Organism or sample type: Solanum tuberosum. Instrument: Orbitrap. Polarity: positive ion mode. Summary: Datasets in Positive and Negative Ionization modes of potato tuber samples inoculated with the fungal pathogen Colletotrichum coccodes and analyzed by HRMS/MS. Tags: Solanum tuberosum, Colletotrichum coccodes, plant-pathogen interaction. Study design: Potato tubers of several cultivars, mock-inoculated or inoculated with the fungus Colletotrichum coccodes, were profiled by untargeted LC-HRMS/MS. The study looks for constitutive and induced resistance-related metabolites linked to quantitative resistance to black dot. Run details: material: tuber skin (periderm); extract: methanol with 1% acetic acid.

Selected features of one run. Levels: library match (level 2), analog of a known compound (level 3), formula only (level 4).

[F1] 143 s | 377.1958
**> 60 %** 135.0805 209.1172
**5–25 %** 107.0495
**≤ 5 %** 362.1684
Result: [M+H]+ of Bisphenol A bis(2,3-dihydroxypropyl) ether (C21H28O6); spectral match. CC(C)(c1ccc(OCC(O)CO)cc1)c1ccc(OCC(O)CO)cc1 A positional isomer or stereoisomer could give the same spectrum.
Peak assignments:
- 107.0495 C7H7O+
- 135.0805 C9H11O+
- 209.1172 C12H17O3+ from *C(C)(C)c1ccc(OCC(O)CO)cc1

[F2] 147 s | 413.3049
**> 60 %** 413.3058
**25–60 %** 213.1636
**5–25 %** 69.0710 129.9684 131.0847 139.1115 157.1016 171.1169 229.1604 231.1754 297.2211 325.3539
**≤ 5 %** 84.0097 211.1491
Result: The ion is C27H41O3+.
Peak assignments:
- 69.0710 C5H9+
- 139.1115 C9H15O+
- 157.1016 C12H13+
- 171.1169 C13H15+
- 211.1491 C16H19+
- 213.1636 C16H21+
- 231.1754 C16H23O+ (loss of C11H18O2)
- 297.2211 C21H29O+ (loss of C6H12O2)
- 413.3058 precursor
Possible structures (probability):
- Ruscogenin, CC1CCC2(OC1)OC1CC3C4CC=C5CC(O)CC(O)C5(C)C4CCC3(C)C1C2C as [M+H-H2O]+ 0.14
- CC(=O)OC1CCC2(C)C(=CCC3C2CCC2(C)C3CC3CCCCC32C(C)=O)C1 as [M+H]+ 0.11
- CC(=O)C1C(C2CCCCC2=O)CC2C3CC=C4CC(O)CCC4(C)C3CCC21C as [M+H]+ 0.10
- Cryptogenin, CC(CO)CCC(=O)C(C)C1C(=O)CC2C3CC=C4CC(O)CCC4(C)C3CCC21C as [M+H-H2O]+ 0.05
- not listed 0.60

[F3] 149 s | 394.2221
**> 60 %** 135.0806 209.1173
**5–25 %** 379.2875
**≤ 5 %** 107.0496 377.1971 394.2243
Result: The ion is C21H32NO6+.
Peak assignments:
- 135.0806 C9H11O+
- 209.1173 C12H17O3+ (loss of C9H15NO3)
- 377.1971 C21H29O6+ (loss of NH3)
- 394.2243 precursor

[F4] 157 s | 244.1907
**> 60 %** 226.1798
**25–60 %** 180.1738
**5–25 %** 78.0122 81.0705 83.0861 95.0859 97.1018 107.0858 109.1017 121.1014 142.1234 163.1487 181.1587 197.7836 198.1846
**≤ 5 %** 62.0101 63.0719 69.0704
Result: Likely formula C13H25NO3 ([M+H]+, ion C13H26NO3+).
Peak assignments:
- 69.0704 C5H9+ (loss of C8H17NO3)
- 81.0705 C6H9+ (loss of C7H17NO3)
- 83.0861 C6H11+ (loss of C7H15NO3)
- 95.0859 C7H11+ (loss of C6H15NO3)
- 97.1018 C7H13+ (loss of C6H13NO3)
- 107.0858 C8H11+ (loss of C5H15NO3)
- 109.1017 C8H13+ (loss of C5H13NO3)
- 121.1014 C9H13+ (loss of C4H13NO3)
- 142.1234 C8H16NO+ (loss of C5H10O2)
- 163.1487 C12H19+ (loss of CH7NO3)
- 181.1587 C12H21O+ (loss of CH5NO2)
- 226.1798 C13H24NO2+ (loss of H2O)
Possible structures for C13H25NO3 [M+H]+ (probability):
- 13-amino-13-oxotridecanoic acid, NC(=O)CCCCCCCCCCCC(=O)O (in silico) 0.21
- not listed 0.79

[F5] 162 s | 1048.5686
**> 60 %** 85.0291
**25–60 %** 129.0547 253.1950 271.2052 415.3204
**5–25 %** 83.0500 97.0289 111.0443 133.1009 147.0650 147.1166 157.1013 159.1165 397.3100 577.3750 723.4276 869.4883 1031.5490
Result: [M+NH4]+ of C51H82O21: Pseudoprotodioscin, CC1=C(CCC(C)COC2OC(CO)C(O)C(O)C2O)OC2CC3C4CC=C5CC(OC6OC(CO)C(OC7OC(C)C(O)C(O)C7O)C(O)C6OC6OC(C)C(O)C(O)C6O)CCC5(C)C4CCC3(C)C12, or an isomer much like it.
Peak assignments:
- 83.0500 C5H7O+
- 85.0291 C4H5O2+
- 97.0289 C5H5O2+
- 111.0443 C6H7O2+
- 129.0547 C6H9O3+
- 133.1009 C10H13+
- 147.0650 C6H11O4+
- 147.1166 C11H15+
- 157.1013 C12H13+
- 159.1165 C12H15+
- 253.1950 C19H25+
- 271.2052 C19H27O+
- 397.3100 C27H41O2+
- 415.3204 C27H43O3+
- 577.3750 C33H53O8+
- 869.4883 C45H73O16+ (loss of C6H13NO5)
- 1031.5490 C51H83O21+ (loss of NH3)
Possible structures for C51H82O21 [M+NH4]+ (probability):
- Pseudoprotodioscin, CC1=C(CCC(C)COC2OC(CO)C(O)C(O)C2O)OC2CC3C4CC=C5CC(OC6OC(CO)C(OC7OC(C)C(O)C(O)C7O)C(O)C6OC6OC(C)C(O)C(O)C6O)CCC5(C)C4CCC3(C)C12 0.19
- CC1=C(CCC(C)COC2OC(CO)C(O)C(O)C2O)OC2CC3C4CC=C5CC(OC6OC(CO)C(O)C(OC7OC(C)C(O)C(O)C7O)C6OC6OC(C)C(O)C(O)C6O)CCC5(C)C4CCC3(C)C12 0.06
- CC1=C(CCC(C)COC2C(O)OC(CO)C(O)C2O)OC2CC3C4CC=C5CC(OC6OC(CO)C(OC7OC(C)C(O)C(O)C7O)C(O)C6OC6OC(C)C(O)C(O)C6O)CCC5(C)C4CCC3(C)C12 0.05
- not listed 0.70
